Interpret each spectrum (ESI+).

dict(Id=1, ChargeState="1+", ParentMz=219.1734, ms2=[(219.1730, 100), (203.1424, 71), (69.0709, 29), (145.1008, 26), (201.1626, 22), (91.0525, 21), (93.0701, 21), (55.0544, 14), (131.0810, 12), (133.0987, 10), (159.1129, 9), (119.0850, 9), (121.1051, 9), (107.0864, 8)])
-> The ion is C15H23O+.
Peak formulas, by exact mass: 55.0544 = C4H7+; 93.0701 = C7H9+; 119.0850 = C9H11+; 145.1008 = C11H13+; 201.1626 = C15H21+; 203.1424 = C14H19O+; 219.1730 = C15H23O+ precursor
Chance of each structure for C15H22O [M+H]+: Muurolladie-3-One, CC1=CC2C(CC1=O)C(C)=CCC2C(C)C, p=15%; something else, p=85%

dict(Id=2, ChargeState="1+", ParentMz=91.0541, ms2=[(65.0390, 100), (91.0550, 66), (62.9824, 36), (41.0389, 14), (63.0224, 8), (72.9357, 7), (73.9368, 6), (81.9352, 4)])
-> The ion is C7H7+.
Peak formulas, by exact mass: 41.0389 = C3H5+; 63.0224 = C5H3+; 65.0390 = C5H5+; 91.0550 = C7H7+ precursor

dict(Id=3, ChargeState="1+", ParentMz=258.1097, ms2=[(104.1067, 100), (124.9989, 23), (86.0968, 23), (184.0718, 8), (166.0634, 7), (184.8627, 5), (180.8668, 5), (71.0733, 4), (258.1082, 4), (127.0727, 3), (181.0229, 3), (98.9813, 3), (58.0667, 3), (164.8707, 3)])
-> Level 2: Glycero-3-phosphocholine | C8H20NO6P | [M+H]+ | C[N+](C)(C)CCOP(=O)([O-])OCC(O)CO. Compound class: Lipids and lipid-like molecules / Glycerophospholipids. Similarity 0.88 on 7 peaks.
Peak formulas, by exact mass: 86.0968 = C5H12N+; 104.1067 = C5H14NO+; 124.9989 = C2H6O4P+; 258.1082 = C8H21NO6P+ precursor

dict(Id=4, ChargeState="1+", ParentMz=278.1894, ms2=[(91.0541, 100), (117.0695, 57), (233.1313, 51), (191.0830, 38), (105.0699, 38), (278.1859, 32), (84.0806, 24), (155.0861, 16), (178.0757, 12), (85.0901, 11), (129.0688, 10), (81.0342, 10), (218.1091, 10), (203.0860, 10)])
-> The ion is C20H24N+. Likely class: Dibenzocycloheptenes.
Peak formulas, by exact mass: 84.0806 = C5H10N+; 91.0541 = C7H7+; 105.0699 = C8H9+; 117.0695 = C9H9+; 129.0688 = C10H9+; 155.0861 = C12H11+; 233.1313 = C18H17+

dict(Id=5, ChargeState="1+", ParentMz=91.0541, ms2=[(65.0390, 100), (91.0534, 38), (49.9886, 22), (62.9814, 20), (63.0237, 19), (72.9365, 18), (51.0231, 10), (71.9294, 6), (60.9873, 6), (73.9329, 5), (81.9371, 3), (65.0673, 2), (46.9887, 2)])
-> The ion is C7H7+. May be an in-source fragment.
Peak formulas, by exact mass: 51.0231 = C4H3+; 63.0237 = C5H3+; 65.0390 = C5H5+; 91.0534 = C7H7+ precursor

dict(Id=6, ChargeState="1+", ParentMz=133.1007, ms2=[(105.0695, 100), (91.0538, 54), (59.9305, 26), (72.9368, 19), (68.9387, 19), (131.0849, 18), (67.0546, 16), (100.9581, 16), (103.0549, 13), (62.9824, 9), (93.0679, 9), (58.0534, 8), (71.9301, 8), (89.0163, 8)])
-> The ion is C10H13+.
Peak formulas, by exact mass: 67.0546 = C5H7+; 91.0538 = C7H7+; 103.0549 = C8H7+; 105.0695 = C8H9+

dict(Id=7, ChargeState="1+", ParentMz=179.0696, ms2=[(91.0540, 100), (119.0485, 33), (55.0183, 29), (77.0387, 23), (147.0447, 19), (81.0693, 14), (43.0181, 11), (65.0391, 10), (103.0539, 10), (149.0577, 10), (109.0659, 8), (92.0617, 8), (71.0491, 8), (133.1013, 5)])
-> Likely formula C10H10O3 ([M+H]+, ion C10H11O3+).
Peak formulas, by exact mass: 43.0181 = C2H3O+; 55.0183 = C3H3O+; 65.0391 = C5H5+; 71.0491 = C4H7O+; 77.0387 = C6H5+; 81.0693 = C6H9+; 91.0540 = C7H7+; 103.0539 = C8H7+; 119.0485 = C8H7O+; 147.0447 = C9H7O2+
Chance of each structure for C10H10O3 [M+H]+: Coniferyl aldehyde, COc1cc(C=CC=O)ccc1O, p=7%; 3-(3-hydroxy-4-methoxyphenyl)prop-2-enal, COc1ccc(C=CC=O)cc1O, p=4%; something else, p=89%

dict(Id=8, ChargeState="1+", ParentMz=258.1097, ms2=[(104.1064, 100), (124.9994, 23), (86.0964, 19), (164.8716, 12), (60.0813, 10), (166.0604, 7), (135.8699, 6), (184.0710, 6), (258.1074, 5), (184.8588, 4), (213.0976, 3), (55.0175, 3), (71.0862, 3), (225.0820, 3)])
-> C8H20NO6P, seen as [M+H]+. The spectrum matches Glycero-3-phosphocholine, C[N+](C)(C)CCOP(=O)([O-])OCC(O)CO (MSI level 2). Regioisomers cannot be ruled out by MS2. (Glycerophospholipids). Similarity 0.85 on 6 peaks.
Peak formulas, by exact mass: 60.0813 = C3H10N+; 86.0964 = C5H12N+; 104.1064 = C5H14NO+; 124.9994 = C2H6O4P+; 258.1074 = C8H21NO6P+ precursor

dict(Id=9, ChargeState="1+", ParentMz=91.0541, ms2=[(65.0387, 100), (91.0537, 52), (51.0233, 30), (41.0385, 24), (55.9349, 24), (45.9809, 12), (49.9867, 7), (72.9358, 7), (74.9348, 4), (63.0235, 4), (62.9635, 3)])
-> The ion is C7H7+.
Peak formulas, by exact mass: 41.0385 = C3H5+; 51.0233 = C4H3+; 63.0235 = C5H3+; 65.0387 = C5H5+; 91.0537 = C7H7+ precursor

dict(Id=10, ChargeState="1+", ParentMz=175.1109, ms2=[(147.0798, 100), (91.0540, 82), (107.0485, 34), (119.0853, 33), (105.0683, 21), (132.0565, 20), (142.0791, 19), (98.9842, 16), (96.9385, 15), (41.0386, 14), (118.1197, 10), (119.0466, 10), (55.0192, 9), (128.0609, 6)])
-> The ion is C12H15O+.
Peak formulas, by exact mass: 41.0386 = C3H5+; 91.0540 = C7H7+; 107.0485 = C7H7O+; 119.0853 = C9H11+; 132.0565 = C9H8O+•; 147.0798 = C10H11O+

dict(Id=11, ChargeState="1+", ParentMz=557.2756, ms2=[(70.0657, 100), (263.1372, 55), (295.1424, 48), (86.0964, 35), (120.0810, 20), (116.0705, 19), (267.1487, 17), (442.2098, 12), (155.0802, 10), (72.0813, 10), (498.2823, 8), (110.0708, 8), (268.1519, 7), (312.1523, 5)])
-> Likely formula C32H36N4O5 ([M+H]+, ion C32H37N4O5+). Likely class: Polypeptides.
Peak formulas, by exact mass: 70.0657 = C4H8N+; 72.0813 = C4H10N+; 86.0964 = C5H12N+; 110.0708 = C5H8N3+; 116.0705 = C5H10NO2+; 120.0810 = C8H10N+; 155.0802 = C7H11N2O2+; 267.1487 = C17H19N2O+; 295.1424 = C18H19N2O2+; 442.2098 = C27H28N3O3+
Chance of each structure for C32H36N4O5 [M+H]+: NC(Cc1ccccc1)C(=O)NC(Cc1ccccc1)C(=O)NC(Cc1ccccc1)C(=O)N1CCCC1C(=O)O (in silico), p=15%; something else, p=85%

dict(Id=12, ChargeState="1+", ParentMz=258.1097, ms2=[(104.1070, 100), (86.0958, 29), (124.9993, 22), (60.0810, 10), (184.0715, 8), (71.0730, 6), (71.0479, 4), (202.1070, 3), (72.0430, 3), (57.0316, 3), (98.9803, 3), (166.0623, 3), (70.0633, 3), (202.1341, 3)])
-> Glycero-3-phosphocholine, C8H20NO6P, [M+H]+, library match (level 2). SMILES C[N+](C)(C)CCOP(=O)([O-])OCC(O)CO. Compound class: Glycerophospholipids. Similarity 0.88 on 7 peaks.
Peak formulas, by exact mass: 60.0810 = C3H10N+; 86.0958 = C5H12N+; 104.1070 = C5H14NO+; 124.9993 = C2H6O4P+

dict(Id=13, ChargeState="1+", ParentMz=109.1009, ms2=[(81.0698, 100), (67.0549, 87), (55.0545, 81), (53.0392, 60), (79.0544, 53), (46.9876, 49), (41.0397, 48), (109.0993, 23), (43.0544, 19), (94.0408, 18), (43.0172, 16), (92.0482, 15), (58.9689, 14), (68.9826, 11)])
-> The ion is C8H13+.
Peak formulas, by exact mass: 43.0544 = C3H7+; 53.0392 = C4H5+; 55.0545 = C4H7+; 67.0549 = C5H7+; 79.0544 = C6H7+; 81.0698 = C6H9+

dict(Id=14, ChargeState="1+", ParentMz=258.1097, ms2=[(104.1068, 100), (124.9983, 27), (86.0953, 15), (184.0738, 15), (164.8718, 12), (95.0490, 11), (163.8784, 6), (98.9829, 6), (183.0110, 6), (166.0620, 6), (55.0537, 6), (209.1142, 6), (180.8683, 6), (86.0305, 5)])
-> The ion is C8H21NO6P+. Likely class: Glycerophospholipids.
Peak formulas, by exact mass: 55.0537 = C4H7+; 86.0953 = C5H12N+; 95.0490 = C6H7O+; 104.1068 = C5H14NO+; 166.0620 = C5H13NO3P+; 184.0738 = C5H15NO4P+

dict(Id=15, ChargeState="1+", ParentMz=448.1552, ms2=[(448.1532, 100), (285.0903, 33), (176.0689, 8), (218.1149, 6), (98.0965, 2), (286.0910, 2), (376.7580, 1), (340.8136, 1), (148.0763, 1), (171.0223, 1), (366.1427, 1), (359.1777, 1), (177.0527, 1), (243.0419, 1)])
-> [M+H]+ of Aripiprazole (C23H27Cl2N3O2); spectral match. OC1=Nc2cc(OCCCCN3CCN(c4cccc(Cl)c4Cl)CC3)ccc2CC1. Compound class: Diazinanes. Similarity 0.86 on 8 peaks.
Peak formulas, by exact mass: 98.0965 = C6H12N+; 148.0763 = C9H10NO+; 285.0903 = C14H19Cl2N2+; 448.1532 = C23H28Cl2N3O2+ precursor

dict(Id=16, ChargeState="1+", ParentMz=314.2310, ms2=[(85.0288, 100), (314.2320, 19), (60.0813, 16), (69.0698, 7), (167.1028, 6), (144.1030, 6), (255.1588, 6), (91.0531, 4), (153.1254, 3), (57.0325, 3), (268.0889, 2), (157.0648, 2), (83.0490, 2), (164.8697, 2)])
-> Fragments are those of a acylcarnitine. Mass fits CAR 10:1, C17H31NO4, as [M+H]+.
Peak formulas, by exact mass: 60.0813 = C3H10N+; 69.0698 = C5H9+; 85.0288 = C4H5O2+; 255.1588 = C14H23O4+; 314.2320 = C17H32NO4+ precursor

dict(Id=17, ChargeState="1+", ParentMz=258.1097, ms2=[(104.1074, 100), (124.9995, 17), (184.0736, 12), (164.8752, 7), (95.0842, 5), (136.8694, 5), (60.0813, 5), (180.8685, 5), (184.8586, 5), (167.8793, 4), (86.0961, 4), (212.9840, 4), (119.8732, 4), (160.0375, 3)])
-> The ion is C8H21NO6P+.
Peak formulas, by exact mass: 60.0813 = C3H10N+; 104.1074 = C5H14NO+; 124.9995 = C2H6O4P+; 184.0736 = C5H15NO4P+

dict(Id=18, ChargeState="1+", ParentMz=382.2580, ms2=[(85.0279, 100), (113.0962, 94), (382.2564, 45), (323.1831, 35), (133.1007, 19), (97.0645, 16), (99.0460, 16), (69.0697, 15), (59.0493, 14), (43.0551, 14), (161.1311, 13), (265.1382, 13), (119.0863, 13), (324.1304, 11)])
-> Lipid: CAR 14:3;O (C21H35NO5, [M+H]+). The places of the oxygens and of any double bond are not determined.
Peak formulas, by exact mass: 43.0551 = C3H7+; 59.0493 = C3H7O+; 69.0697 = C5H9+; 85.0279 = C4H5O2+; 97.0645 = C6H9O+; 113.0962 = C7H13O+; 133.1007 = C10H13+; 161.1311 = C12H17+; 382.2564 = C21H36NO5+ precursor

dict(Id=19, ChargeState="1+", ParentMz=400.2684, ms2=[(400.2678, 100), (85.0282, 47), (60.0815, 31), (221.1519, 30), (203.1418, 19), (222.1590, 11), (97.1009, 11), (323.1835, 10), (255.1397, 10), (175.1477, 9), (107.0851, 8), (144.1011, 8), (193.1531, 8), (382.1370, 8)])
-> acylcarnitine; CAR 14:2;O2; C21H37NO6; [M+H]+.
Peak formulas, by exact mass: 60.0815 = C3H10N+; 85.0282 = C4H5O2+; 97.1009 = C7H13+; 107.0851 = C8H11+; 144.1011 = C7H14NO2+; 175.1477 = C13H19+; 203.1418 = C14H19O+; 323.1835 = C18H27O5+; 400.2678 = C21H38NO6+ precursor

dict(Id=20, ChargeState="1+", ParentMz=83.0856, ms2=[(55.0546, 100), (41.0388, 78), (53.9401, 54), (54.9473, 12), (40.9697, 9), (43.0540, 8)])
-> The ion is C6H11+.
Peak formulas, by exact mass: 41.0388 = C3H5+; 43.0540 = C3H7+; 55.0546 = C4H7+

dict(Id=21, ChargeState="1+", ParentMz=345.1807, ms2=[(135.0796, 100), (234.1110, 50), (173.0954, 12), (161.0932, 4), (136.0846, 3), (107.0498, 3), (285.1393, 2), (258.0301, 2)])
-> The ion is C19H25N2O4+.
Peak formulas, by exact mass: 135.0796 = C9H11O+; 173.0954 = C12H13O+; 234.1110 = C13H16NO3+

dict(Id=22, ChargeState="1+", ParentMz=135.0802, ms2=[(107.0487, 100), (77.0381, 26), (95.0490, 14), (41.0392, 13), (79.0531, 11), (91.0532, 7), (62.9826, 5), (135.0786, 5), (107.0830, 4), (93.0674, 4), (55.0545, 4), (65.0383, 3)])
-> The ion is C9H11O+.
Peak formulas, by exact mass: 41.0392 = C3H5+; 77.0381 = C6H5+; 79.0531 = C6H7+; 91.0532 = C7H7+; 95.0490 = C6H7O+; 107.0487 = C7H7O+; 135.0786 = C9H11O+ precursor

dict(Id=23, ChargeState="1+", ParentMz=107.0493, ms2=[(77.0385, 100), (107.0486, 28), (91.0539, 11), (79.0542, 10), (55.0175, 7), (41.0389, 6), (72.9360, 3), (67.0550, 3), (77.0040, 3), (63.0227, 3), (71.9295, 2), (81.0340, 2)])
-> The ion is C7H7O+.
Peak formulas, by exact mass: 41.0389 = C3H5+; 55.0175 = C3H3O+; 77.0385 = C6H5+; 79.0542 = C6H7+; 107.0486 = C7H7O+ precursor

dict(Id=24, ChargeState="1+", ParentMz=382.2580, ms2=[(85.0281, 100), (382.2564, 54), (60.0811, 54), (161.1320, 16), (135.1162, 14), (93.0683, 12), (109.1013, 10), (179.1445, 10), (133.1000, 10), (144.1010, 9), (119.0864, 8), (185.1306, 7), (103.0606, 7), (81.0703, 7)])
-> CAR 14:3;O, C21H35NO5, [M+H]+; acylcarnitine by its class-specific fragments.
Peak formulas, by exact mass: 60.0811 = C3H10N+; 81.0703 = C6H9+; 85.0281 = C4H5O2+; 109.1013 = C8H13+; 133.1000 = C10H13+; 135.1162 = C10H15+; 144.1010 = C7H14NO2+; 161.1320 = C12H17+; 382.2564 = C21H36NO5+ precursor

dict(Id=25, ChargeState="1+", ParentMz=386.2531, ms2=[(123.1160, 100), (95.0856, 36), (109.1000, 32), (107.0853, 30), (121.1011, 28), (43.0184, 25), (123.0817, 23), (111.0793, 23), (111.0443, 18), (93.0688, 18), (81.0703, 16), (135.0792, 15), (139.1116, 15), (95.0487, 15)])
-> Likely formula C20H32O6 ([M+NH4]+, ion C20H36NO6+).
Peak formulas, by exact mass: 43.0184 = C2H3O+; 81.0703 = C6H9+; 93.0688 = C7H9+; 95.0487 = C6H7O+; 95.0856 = C7H11+; 107.0853 = C8H11+; 109.1000 = C8H13+; 111.0443 = C6H7O2+; 111.0793 = C7H11O+; 121.1011 = C9H13+; 123.1160 = C9H15+; 135.0792 = C9H11O+; 139.1116 = C9H15O+

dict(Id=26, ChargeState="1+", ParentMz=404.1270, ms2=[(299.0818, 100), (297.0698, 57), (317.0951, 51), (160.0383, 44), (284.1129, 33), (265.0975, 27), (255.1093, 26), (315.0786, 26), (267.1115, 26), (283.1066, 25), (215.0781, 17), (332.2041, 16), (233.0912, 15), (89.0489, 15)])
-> Formula only (level 4): C19H21N3O5S, [M+H]+.
Peak formulas, by exact mass: 160.0383 = C9H6NO2+; 215.0781 = C9H13NO5+•; 233.0912 = C12H13N2O3+; 255.1093 = C12H17NO5+•; 267.1115 = C16H15N2O2+; 283.1066 = C16H15N2O3+; 297.0698 = C16H13N2O2S+; 315.0786 = C16H15N2O3S+; 317.0951 = C16H17N2O3S+

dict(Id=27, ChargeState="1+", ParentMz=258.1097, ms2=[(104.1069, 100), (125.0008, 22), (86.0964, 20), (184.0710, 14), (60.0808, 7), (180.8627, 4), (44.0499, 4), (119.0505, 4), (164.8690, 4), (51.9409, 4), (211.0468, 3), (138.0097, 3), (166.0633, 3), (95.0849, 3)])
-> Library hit: Glycero-3-phosphocholine; C8H20NO6P; [M+H]+; C[N+](C)(C)CCOP(=O)([O-])OCC(O)CO. Belongs to Glycerophospholipids. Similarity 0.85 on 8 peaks.
Peak formulas, by exact mass: 60.0808 = C3H10N+; 86.0964 = C5H12N+; 104.1069 = C5H14NO+; 166.0633 = C5H13NO3P+

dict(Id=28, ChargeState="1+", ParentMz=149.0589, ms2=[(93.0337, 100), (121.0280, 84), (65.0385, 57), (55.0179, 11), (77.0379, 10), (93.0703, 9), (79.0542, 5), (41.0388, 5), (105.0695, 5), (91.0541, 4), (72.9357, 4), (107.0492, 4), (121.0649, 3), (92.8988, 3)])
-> The ion is C9H9O2+.
Peak formulas, by exact mass: 41.0388 = C3H5+; 55.0179 = C3H3O+; 65.0385 = C5H5+; 77.0379 = C6H5+; 79.0542 = C6H7+; 91.0541 = C7H7+; 93.0337 = C6H5O+; 93.0703 = C7H9+; 105.0695 = C8H9+; 121.0280 = C7H5O2+

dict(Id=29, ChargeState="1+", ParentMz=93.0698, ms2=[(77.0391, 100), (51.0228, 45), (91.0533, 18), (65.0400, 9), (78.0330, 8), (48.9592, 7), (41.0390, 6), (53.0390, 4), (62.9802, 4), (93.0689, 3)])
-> The ion is C7H9+.
Peak formulas, by exact mass: 41.0390 = C3H5+; 51.0228 = C4H3+; 53.0390 = C4H5+; 77.0391 = C6H5+; 93.0689 = C7H9+ precursor

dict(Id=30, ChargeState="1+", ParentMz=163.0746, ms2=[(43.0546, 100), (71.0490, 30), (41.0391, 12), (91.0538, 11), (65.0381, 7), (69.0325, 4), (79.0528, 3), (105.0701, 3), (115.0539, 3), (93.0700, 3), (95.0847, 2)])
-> Tentative composition C10H11O2+.
Peak formulas, by exact mass: 41.0391 = C3H5+; 43.0546 = C3H7+; 65.0381 = C5H5+; 71.0490 = C4H7O+; 91.0538 = C7H7+

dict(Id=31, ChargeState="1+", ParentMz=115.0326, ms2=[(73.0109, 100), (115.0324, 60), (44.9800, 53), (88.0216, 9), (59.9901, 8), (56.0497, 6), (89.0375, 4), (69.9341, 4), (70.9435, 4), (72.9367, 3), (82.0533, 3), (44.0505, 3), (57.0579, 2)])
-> Likely formula C4H6N2S ([M+H]+, ion C4H7N2S+).
Peak formulas, by exact mass: 44.9800 = CHS+; 56.0497 = C3H6N+; 59.9901 = CH2NS+; 73.0109 = C3H5S+; 88.0216 = C3H6NS+; 115.0324 = C4H7N2S+ precursor
Chance of each structure for C4H6N2S [M+H]+: 4-methyl-1,3-thiazol-2-amine, Cc1csc(N)n1, p=25%; 5-methyl-1,3-thiazol-2-amine, Cc1cnc(N)s1, p=14%; something else, p=61%

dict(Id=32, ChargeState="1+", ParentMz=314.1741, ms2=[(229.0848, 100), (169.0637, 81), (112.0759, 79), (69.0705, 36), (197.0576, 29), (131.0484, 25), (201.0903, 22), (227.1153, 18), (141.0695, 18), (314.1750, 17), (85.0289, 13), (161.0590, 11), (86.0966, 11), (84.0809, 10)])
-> The ion is C19H24NO3+. Likely class: Phenols.
Peak formulas, by exact mass: 69.0705 = C5H9+; 84.0809 = C5H10N+; 85.0289 = C4H5O2+; 86.0966 = C5H12N+; 112.0759 = C6H10NO+; 131.0484 = C9H7O+; 141.0695 = C11H9+; 161.0590 = C10H9O2+; 169.0637 = C12H9O+; 201.0903 = C13H13O2+; 229.0848 = C14H13O3+; 314.1750 = C19H24NO3+ precursor

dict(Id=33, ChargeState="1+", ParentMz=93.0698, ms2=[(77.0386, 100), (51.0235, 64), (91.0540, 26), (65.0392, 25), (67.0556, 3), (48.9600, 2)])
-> The ion is C7H9+.
Peak formulas, by exact mass: 51.0235 = C4H3+; 65.0392 = C5H5+; 77.0386 = C6H5+

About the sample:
Source: Homo sapiens
MS platform: 6545 Q-TOF LC/MS
Data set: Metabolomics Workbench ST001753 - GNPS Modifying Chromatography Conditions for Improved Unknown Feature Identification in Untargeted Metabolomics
Tags: GNPS
